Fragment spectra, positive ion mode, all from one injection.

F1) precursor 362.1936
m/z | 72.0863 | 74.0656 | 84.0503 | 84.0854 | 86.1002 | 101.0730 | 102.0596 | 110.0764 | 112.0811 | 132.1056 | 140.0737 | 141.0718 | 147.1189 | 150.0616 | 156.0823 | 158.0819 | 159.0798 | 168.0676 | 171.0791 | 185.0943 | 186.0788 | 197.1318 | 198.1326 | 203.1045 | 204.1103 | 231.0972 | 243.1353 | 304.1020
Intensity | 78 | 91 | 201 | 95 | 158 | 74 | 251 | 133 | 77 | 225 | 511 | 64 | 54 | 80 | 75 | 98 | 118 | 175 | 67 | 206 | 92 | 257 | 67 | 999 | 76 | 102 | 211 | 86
annotation | - | - | - | - | - | C4H9N2O+ | - | - | - | - | - | C11H9+ | C11H15+ | - | C11H10N+ | C7H12NO3+ | - | C8H10NO3+ | C7H11N2O3+ | C8H13N2O3+ | C8H12NO4+ | C10H17N2O2+ | - | C8H15N2O4+ | - | - | C11H19N2O4+ | -
Result: Ion C15H28N3O7+, likely [M+H]+ of C15H27N3O7; structure open. RT 2.6 min.
Chance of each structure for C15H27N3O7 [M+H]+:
- Thr-Glu-Leu, CC(C)CC(NC(=O)C(CCC(=O)O)NC(=O)C(N)C(C)O)C(=O)O, p=0.16
- Thr-Glu-Ile, CCC(C)C(NC(=O)C(CCC(=O)O)NC(=O)C(N)C(C)O)C(=O)O, p=0.14
- other, p=0.70

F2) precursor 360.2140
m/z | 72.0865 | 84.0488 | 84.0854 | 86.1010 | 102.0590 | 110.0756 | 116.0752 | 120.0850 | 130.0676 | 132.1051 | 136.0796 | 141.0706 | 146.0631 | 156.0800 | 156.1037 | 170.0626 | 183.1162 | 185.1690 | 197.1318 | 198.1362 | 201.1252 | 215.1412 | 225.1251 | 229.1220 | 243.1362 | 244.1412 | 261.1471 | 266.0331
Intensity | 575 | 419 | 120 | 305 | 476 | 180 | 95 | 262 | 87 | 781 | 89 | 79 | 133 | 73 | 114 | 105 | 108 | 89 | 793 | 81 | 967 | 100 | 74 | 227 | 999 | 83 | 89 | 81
annotation | - | - | - | - | - | - | - | - | C9H8N+ | - | - | C11H9+ | - | - | C8H14NO2+ | C11H8NO+ | C9H15N2O2+ | - | C10H17N2O2+ | - | C9H17N2O3+ | C10H19N2O3+ | C11H17N2O3+ | C10H17N2O4+ | C11H19N2O4+ | - | C11H21N2O5+ (C5H9NO lost) | -
Result: Ion C16H30N3O6+, likely [M+H]+ of C16H29N3O6; structure open. RT 3.1 min.
Chance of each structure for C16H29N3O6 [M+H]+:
- Val-Glu-Leu, CC(C)CC(NC(=O)C(CCC(=O)O)NC(=O)C(N)C(C)C)C(=O)O, p=0.13
- Val-Glu-Ile, CCC(C)C(NC(=O)C(CCC(=O)O)NC(=O)C(N)C(C)C)C(=O)O, p=0.05
- Glu-Val-Leu, CC(C)CC(NC(=O)C(NC(=O)C(N)CCC(=O)O)C(C)C)C(=O)O, p=0.04
- other, p=0.78

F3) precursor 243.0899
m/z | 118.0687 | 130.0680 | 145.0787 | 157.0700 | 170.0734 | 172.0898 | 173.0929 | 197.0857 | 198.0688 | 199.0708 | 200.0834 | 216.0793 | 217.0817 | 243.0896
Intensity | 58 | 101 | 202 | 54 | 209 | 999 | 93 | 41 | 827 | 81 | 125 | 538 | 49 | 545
annotation | - | - | C9H9N2+ (C3H2N2O2 lost) | - | C10H8N3+ (C2H3NO2 lost) | C10H10N3+ (C2HNO2 lost) | - | C11H9N4+ (CH2O2 lost) | C11H8N3O+ (CH3NO lost) | - | C11H10N3O+ (HNCO lost) | C11H10N3O2+ (HCN lost) | - | precursor
Result: Putatively lumichrome (C12H10N4O2, [M+H]+): c12nc(O)nc(O)c1nc1cc(C)c(C)cc1n2. (Organoheterocyclic compounds > Pteridines and derivatives). RT 3.8 min.

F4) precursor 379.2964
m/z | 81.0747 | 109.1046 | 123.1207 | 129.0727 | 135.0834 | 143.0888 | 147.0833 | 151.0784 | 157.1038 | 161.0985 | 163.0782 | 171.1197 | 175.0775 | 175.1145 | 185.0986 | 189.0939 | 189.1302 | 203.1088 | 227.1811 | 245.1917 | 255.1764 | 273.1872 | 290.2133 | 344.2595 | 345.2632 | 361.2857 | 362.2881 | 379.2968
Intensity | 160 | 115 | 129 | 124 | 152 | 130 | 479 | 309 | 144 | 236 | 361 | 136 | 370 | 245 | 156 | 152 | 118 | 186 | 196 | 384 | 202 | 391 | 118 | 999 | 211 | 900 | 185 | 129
annotation | - | - | - | - | - | - | C10H11O+ | - | C12H13+ | C11H13O+ | C10H11O2+ | C13H15+ | C11H11O2+ | C12H15O+ | C13H13O+ | C12H13O2+ | C13H17O+ | C13H15O2+ | - | C17H25O+ | - | - | C18H28NO2+ (C4H11NO lost) | C22H34NO2+ (H2O + NH3 lost) | - | C22H37N2O2+ (H2O lost) | - | precursor
Result: Ion C22H39N2O3+, likely [M+H]+ of C22H38N2O3; structure open. RT 5.0 min.

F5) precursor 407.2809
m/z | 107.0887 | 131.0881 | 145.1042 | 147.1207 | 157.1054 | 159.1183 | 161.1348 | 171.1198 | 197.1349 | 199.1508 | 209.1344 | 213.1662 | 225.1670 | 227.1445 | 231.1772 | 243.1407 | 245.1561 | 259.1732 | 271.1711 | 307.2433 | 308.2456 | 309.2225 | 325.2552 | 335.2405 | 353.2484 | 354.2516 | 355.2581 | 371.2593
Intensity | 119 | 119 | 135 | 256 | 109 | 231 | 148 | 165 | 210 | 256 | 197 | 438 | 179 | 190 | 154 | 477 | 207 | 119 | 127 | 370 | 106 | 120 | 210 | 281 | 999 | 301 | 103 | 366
annotation | - | C10H11+ | - | - | - | C12H15+ | C12H17+ | C13H15+ | C15H17+ | C15H19+ | C16H17+ | C16H21+ | - | - | C16H23O+ | - | C16H21O2+ | C17H23O2+ | - | C23H31+ | - | - | C23H33O+ (CH6O4 lost) | C24H31O+ (H8O4 lost) | C24H33O2+ (3 H2O lost) | - | - | C24H35O3+ (2 H2O lost)
Result: Neutral formula C24H38O5 ([M+H]+); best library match 3-alpha-7-beta-12-keto, SMILES CC12CCC(O)CC1CC(O)C1C2CC(=O)C2(C)C(C(C)CCC(=O)O)CCC12. RT 5.1 min.

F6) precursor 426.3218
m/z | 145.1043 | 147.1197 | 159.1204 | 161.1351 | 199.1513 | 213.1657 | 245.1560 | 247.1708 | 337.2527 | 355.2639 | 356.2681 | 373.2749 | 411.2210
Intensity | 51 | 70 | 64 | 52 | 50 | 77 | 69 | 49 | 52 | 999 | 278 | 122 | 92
annotation | - | C11H15+ | - | C12H17+ | C15H19+ | C16H21+ | - | - | - | C24H35O2+ (H9NO3 lost) | - | C24H37O3+ (2 H2O + NH3 lost) | -
Result: cholic acid, CC(CCC(=O)O)C1CCC2C3C(O)CC4CC(O)CCC4(C)C3CC(O)C12C or a close isomer (C24H40O5, [M+NH4]+). Class: Steroids and steroid derivatives. RT 5.4 min.
Chance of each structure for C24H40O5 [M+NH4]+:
- cholic acid, CC(CCC(=O)O)C1CCC2C3C(O)CC4CC(O)CCC4(C)C3CC(O)C12C, p=0.45
- Muricholic acid, CC(CCC(=O)O)C1CCC2C3C(O)C(O)C4CC(O)CCC4(C)C3CCC12C, p=0.10
- CC(CCC(=O)O)C1C(O)CC2C3C(O)CC4CCCCC4(C)C3CC(O)C21C, p=0.07
- CC(CCC(=O)O)C1CC(O)C2C3CCC4CC(O)CCC4(C)C3C(O)CC12C, p=0.05
- 1,3,12-Trihydroxycholan-24-oic acid, CC(CCC(=O)O)C1CCC2C3CCC4CC(O)CC(O)C4(C)C3CC(O)C12C, p=0.04
- other, p=0.29

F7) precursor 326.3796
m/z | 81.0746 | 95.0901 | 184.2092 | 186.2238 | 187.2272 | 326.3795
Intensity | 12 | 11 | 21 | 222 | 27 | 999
annotation | - | - | C12H26N+ | C12H28N+ | - | precursor
Result: Didecyl-dimethylammonium, CCCCCCCCCC[N+](C)(C)CCCCCCCCCC or a close isomer (C22H48N, [M]+). RT 7.3 min.
Chance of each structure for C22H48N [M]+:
- Didecyl-dimethylammonium, CCCCCCCCCC[N+](C)(C)CCCCCCCCCC, p=0.96
- other, p=0.04

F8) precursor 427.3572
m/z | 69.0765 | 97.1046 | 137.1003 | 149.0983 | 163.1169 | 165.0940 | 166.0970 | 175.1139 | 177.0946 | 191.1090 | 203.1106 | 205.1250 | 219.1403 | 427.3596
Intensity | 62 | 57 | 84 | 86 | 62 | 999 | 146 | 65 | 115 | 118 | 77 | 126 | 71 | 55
annotation | - | - | - | C10H13O+ | - | C10H13O2+ | - | C12H15O+ | - | C12H15O2+ | - | C13H17O2+ | C14H19O2+ | precursor
Result: Composition C29H47O2+; not identified further. Class: Prenol lipids. RT 8.3 min.
Chance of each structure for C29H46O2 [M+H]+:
- CC(C)=CCCC(C)=CCCC(C)CCCC1(C)CCc2c(C)c(O)c(C)c(C)c2O1, p=0.48
- other, p=0.52

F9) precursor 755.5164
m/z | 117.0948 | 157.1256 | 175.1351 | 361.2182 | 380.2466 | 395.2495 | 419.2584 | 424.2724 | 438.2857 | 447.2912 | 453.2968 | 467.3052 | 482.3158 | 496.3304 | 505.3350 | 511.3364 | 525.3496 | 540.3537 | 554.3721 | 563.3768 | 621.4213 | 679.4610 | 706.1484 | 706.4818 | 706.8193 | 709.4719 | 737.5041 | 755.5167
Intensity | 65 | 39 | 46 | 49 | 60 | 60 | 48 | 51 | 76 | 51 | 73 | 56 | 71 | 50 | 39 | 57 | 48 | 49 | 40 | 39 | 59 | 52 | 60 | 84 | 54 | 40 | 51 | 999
annotation | - | - | - | - | - | - | - | - | - | - | - | - | - | - | - | - | - | - | - | - | - | C42H56FN6O+ (C2H8N2O lost) | - | - | - | C43H58FN6O2+ (CH6N2 lost) | C44H62FN8O+ (H2O lost) | precursor
Result: Formula only (level 4): C44H63FN8O2, [M+H]+. RT 10.7 min.

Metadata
MS platform: impact
Method: LC-MS C18 positive ESI, maXis Impact
Run type: pooled QC
Keywords: Chagas, fecal, Trypanosoma cruzi
Accession: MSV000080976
